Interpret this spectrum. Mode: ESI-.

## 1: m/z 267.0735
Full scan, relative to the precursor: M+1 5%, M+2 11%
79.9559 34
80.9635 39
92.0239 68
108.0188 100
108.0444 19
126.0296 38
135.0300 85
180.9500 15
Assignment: C10H12N4O5, seen as [M-H]-; assigned to Inosine, O=c1nc[nH]c2c1ncn2C1OC(CO)C(O)C1O. Likely class: Purine nucleosides. tR 155 s. CE 60.
Possible structures for C10H12N4O5 [M-H]- (probability): 0.96 Inosine, O=c1nc[nH]c2c1ncn2C1OC(CO)C(O)C1O; 0.04 other

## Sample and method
Organism or sample type: Rattus norvegicus
Instrument: Thermo Q Exactive Orbitrap
Sample: material: feces; treatment: normal saline (CCl4 model control); time: 2 weeks; health: CCl4-induced liver fibrosis; chromatography: Reversed phase; ACQUITY UPLC HSS T3 (100 x 2.1mm, 1.8um)
Study: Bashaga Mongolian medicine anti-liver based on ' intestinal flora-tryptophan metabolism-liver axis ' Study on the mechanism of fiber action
